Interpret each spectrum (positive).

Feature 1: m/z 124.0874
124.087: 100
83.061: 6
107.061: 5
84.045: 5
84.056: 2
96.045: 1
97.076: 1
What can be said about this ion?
Composition C6H10N3+; not identified further. (p = 1.00). Observed at 5.3 min.
Fragment ions: 124.087 C6H10N3+ precursor; 107.061 C6H7N2+ loss of NH3; 97.076 C5H9N2+ loss of HCN; 84.056 C3H6N3+ loss of C3H4; 83.061 C4H7N2+ loss of C2H3N

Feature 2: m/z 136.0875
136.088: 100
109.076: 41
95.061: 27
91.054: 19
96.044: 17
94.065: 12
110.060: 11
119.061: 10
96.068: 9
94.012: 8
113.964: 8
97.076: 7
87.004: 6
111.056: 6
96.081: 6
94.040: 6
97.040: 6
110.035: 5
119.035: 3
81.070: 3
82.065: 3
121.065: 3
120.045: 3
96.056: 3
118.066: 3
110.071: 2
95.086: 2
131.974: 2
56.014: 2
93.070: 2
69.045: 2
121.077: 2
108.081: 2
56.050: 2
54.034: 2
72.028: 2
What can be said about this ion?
Composition C7H10N3+; not identified further. (p = 0.91). Observed at 5.2 min.
Fragment ions: 136.088 C7H10N3+ precursor; 119.061 C7H7N2+ loss of NH3; 110.071 C5H8N3+ loss of C2H2; 109.076 C6H9N2+ loss of HCN; 97.076 C5H9N2+ loss of C2HN; 96.081 C6H10N+ loss of CN2; 96.056 C4H6N3+ loss of C3H4; 95.061 C5H7N2+ loss of C2H3N; 94.065 C6H8N+ loss of CH2N2; 94.040 C4H4N3+ loss of C3H6; 82.065 C5H8N+ loss of C2H2N2; 81.070 C6H9+ loss of CHN3; 69.045 C3H5N2+ loss of C4H5N; 56.050 C3H6N+ loss of C4H4N2

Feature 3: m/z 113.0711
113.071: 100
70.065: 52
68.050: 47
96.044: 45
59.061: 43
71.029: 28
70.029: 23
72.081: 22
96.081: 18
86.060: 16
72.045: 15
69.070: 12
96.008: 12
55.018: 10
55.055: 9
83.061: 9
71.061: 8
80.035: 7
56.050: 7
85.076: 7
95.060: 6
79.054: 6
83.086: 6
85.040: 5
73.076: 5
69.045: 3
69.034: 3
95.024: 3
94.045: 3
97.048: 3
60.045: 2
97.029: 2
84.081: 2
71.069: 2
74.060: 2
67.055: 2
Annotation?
Composition C5H9N2O+; not identified further. (p = 0.98). Observed at 5.1 min.
Fragment ions: 113.071 C5H9N2O+ precursor; 96.044 C5H6NO+ loss of NH3; 95.060 C5H7N2+ loss of H2O; 86.060 C4H8NO+ loss of HCN; 85.076 C4H9N2+ loss of CO; 85.040 C3H5N2O+ loss of C2H4; 83.061 C4H7N2+ loss of CH2O; 72.045 C3H6NO+ loss of C2H3N; 71.061 C3H7N2+ loss of C2H2O; 70.065 C4H8N+ loss of HNCO; 70.029 C3H4NO+ loss of C2H5N; 69.045 C3H5N2+ loss of C2H4O; 69.034 C4H5O+ loss of CH4N2; 68.050 C4H6N+ loss of CH3NO; 60.045 C2H6NO+ loss of C3H3N; 59.061 C2H7N2+ loss of C3H2O; 56.050 C3H6N+ loss of C2H3NO; 55.055 C4H7+ loss of CH2N2O; 55.018 C3H3O+ loss of C2H6N2

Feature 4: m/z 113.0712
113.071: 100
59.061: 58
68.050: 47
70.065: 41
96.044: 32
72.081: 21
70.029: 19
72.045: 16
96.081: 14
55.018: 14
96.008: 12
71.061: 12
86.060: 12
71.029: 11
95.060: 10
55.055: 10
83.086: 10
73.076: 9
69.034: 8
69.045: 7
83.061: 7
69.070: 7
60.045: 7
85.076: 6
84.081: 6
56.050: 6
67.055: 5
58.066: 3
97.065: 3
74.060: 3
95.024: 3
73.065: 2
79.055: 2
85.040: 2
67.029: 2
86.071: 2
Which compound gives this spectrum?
Best ion formula, uncertain: C5H9N2O+. (p = 0.75). Observed at 5.3 min.
Fragment ions: 113.071 C5H9N2O+ precursor; 96.044 C5H6NO+ loss of NH3; 95.060 C5H7N2+ loss of H2O; 86.060 C4H8NO+ loss of HCN; 85.076 C4H9N2+ loss of CO; 83.061 C4H7N2+ loss of CH2O; 74.060 C3H8NO+ loss of C2HN; 72.045 C3H6NO+ loss of C2H3N; 71.061 C3H7N2+ loss of C2H2O; 70.065 C4H8N+ loss of HNCO; 70.029 C3H4NO+ loss of C2H5N; 69.045 C3H5N2+ loss of C2H4O; 69.034 C4H5O+ loss of CH4N2; 68.050 C4H6N+ loss of CH3NO; 60.045 C2H6NO+ loss of C3H3N; 59.061 C2H7N2+ loss of C3H2O; 58.066 C3H8N+ loss of C2HNO; 56.050 C3H6N+ loss of C2H3NO; 55.055 C4H7+ loss of CH2N2O; 55.018 C3H3O+ loss of C2H6N2

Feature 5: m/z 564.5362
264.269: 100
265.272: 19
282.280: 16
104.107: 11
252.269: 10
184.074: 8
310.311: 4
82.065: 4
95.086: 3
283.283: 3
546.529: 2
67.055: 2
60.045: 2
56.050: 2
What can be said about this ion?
Fragments are those of a ceramide. Mass fits Cer 18:1;O2/18:1, C36H69NO3, as [M+H]+. Observed at 5.3 min.
Fragment ions: 310.311 C20H40NO+; 282.280 C18H36NO+; 264.269 C18H34N+; 252.269 C17H34N+

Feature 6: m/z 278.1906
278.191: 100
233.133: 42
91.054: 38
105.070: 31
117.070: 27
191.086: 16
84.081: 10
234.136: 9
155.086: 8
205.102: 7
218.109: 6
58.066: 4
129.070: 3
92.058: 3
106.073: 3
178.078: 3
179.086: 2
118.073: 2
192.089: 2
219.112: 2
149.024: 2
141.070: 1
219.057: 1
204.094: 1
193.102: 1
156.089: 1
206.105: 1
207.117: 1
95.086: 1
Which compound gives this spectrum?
Composition C20H24N+; not identified further. Class: Dibenzocycloheptenes. (p = 1.00). Observed at 5.2 min.
Fragment ions: 278.191 C20H24N+ precursor; 233.133 C18H17+ loss of C2H7N; 218.109 C17H14+•; 205.102 C16H13+ loss of C4H11N; 191.086 C15H11+ loss of C5H13N; 179.086 C14H11+ loss of C6H13N; 155.086 C12H11+ loss of C8H13N; 129.070 C10H9+ loss of C10H15N; 117.070 C9H9+ loss of C11H15N; 105.070 C8H9+ loss of C12H15N; 91.054 C7H7+ loss of C13H17N; 84.081 C5H10N+ loss of C15H14; 58.066 C3H8N+

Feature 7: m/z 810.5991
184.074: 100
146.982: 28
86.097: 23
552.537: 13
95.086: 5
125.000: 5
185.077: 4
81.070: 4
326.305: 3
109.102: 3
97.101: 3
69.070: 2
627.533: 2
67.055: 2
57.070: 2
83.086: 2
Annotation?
Likely formula C46H84NO8P ([M+H]+, ion C46H85NO8P+). Class: Glycerophospholipids. (p = 0.91). Observed at 5.3 min.
Fragment ions: 552.537 C35H70NO3+; 184.074 C5H15NO4P+; 125.000 C2H6O4P+; 95.086 C7H11+; 86.097 C5H12N+

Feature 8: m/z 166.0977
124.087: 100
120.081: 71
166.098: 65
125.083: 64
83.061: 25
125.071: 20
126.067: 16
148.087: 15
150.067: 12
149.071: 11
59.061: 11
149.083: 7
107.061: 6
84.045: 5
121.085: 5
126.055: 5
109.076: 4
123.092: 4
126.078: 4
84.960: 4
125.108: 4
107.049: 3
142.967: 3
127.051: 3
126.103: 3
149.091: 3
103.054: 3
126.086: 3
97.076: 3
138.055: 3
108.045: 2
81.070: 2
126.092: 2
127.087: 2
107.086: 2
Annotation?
Composition C8H12N3O+; not identified further. (p = 0.96). Observed at 5.4 min.
Fragment ions: 166.098 C8H12N3O+ precursor; 150.067 C7H8N3O+ loss of CH4; 149.071 C8H9N2O+ loss of NH3; 148.087 C8H10N3+ loss of H2O; 126.067 C5H8N3O+ loss of C3H4; 125.071 C6H9N2O+ loss of C2H3N; 124.087 C6H10N3+ loss of C2H2O; 123.092 C7H11N2+ loss of HNCO; 109.076 C6H9N2+ loss of C2H3NO; 107.061 C6H7N2+ loss of C2H5NO; 84.045 C4H6NO+ loss of C4H6N2; 83.061 C4H7N2+ loss of C4H5NO; 59.061 C2H7N2+ loss of C6H5NO

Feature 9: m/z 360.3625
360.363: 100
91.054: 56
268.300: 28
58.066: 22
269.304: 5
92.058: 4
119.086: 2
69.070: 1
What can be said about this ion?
[M]+ of C25H46N: Cetalkonium, CCCCCCCCCCCCCCCC[N+](C)(C)Cc1ccccc1, or an isomer much like it. Class: Benzene and substituted derivatives. (p = 0.95). Observed at 5.1 min.
Fragment ions: 360.363 C25H46N+ precursor; 268.300 C18H38N+ loss of C7H8; 91.054 C7H7+; 58.066 C3H8N+
Chance of each structure for C25H46N [M]+: Cetalkonium, CCCCCCCCCCCCCCCC[N+](C)(C)Cc1ccccc1 95%; not listed 5%

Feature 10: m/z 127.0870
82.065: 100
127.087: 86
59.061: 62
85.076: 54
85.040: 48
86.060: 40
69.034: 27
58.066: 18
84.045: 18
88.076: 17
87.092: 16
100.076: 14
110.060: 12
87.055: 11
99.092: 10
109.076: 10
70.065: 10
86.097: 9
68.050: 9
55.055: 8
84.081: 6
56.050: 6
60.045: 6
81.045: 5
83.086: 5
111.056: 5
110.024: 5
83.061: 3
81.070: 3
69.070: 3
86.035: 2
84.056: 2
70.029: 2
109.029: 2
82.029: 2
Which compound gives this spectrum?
Composition C6H11N2O+; not identified further. (p = 0.97). Observed at 5.4 min.
Fragment ions: 127.087 C6H11N2O+ precursor; 111.056 C5H7N2O+ loss of CH4; 110.060 C6H8NO+ loss of NH3; 109.076 C6H9N2+ loss of H2O; 100.076 C5H10NO+ loss of HCN; 99.092 C5H11N2+ loss of CO; 88.076 C4H10NO+ loss of C2HN; 87.055 C3H7N2O+ loss of C3H4; 86.060 C4H8NO+ loss of C2H3N; 85.076 C4H9N2+ loss of C2H2O; 85.040 C3H5N2O+ loss of C3H6; 84.081 C5H10N+ loss of HNCO; 84.045 C4H6NO+ loss of C2H5N; 82.065 C5H8N+ loss of CH3NO; 81.045 C4H5N2+ loss of C2H6O; 70.065 C4H8N+ loss of C2H3NO; 69.034 C4H5O+ loss of C2H6N2; 68.050 C4H6N+ loss of C2H5NO; 60.045 C2H6NO+ loss of C4H5N; 59.061 C2H7N2+ loss of C4H4O; 58.066 C3H8N+ loss of C3H3NO; 56.050 C3H6N+ loss of C3H5NO; 55.055 C4H7+ loss of C2H4N2O

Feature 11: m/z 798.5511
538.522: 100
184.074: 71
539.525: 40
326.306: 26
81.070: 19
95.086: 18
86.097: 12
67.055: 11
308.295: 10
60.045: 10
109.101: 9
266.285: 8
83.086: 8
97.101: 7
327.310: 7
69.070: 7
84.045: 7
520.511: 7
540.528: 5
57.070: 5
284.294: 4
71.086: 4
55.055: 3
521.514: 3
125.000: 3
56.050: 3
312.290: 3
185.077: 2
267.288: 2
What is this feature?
Likely formula C40H80NO12P ([M+H]+, ion C40H81NO12P+). Class: Sphingolipids. (p = 0.97). Observed at 5.2 min.
Fragment ions: 538.522 C34H68NO3+; 520.511 C34H66NO2+; 326.306 C20H40NO2+; 308.295 C20H38NO+; 284.294 C18H38NO+; 266.285 C18H36N+; 184.074 C5H15NO4P+; 109.101 C8H13+; 97.101 C7H13+; 95.086 C7H11+; 86.097 C5H12N+; 84.045 C4H6NO+; 83.086 C6H11+; 81.070 C6H9+; 69.070 C5H9+; 67.055 C5H7+; 60.045 C2H6NO+; 57.070 C4H9+

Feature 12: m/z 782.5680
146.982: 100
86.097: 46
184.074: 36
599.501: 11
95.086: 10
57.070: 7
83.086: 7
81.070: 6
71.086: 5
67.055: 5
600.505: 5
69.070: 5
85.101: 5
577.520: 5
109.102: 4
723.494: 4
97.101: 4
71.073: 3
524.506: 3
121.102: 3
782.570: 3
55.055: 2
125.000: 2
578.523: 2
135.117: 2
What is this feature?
Lipid PC 34:1 (C42H82NO8P, [M+Na]+); chains and positions are not fixed. (p = 0.93). Observed at 5.3 min.
Fragment ions: 782.570 C42H82NNaO8P+ precursor; 723.494 C39H73NaO8P+ loss of C3H9N; 599.501 C37H68NaO4+ loss of C5H14NO4P; 146.982 C2H5NaO4P+; 109.102 C8H13+; 97.101 C7H13+; 95.086 C7H11+; 86.097 C5H12N+; 85.101 C6H13+; 83.086 C6H11+; 81.070 C6H9+; 71.086 C5H11+; 69.070 C5H9+; 67.055 C5H7+; 57.070 C4H9+

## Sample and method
Acquired on: Q-Exactive
Sample metadata: run type: blank
Data set: ApoEKO IHC mousegut
MassIVE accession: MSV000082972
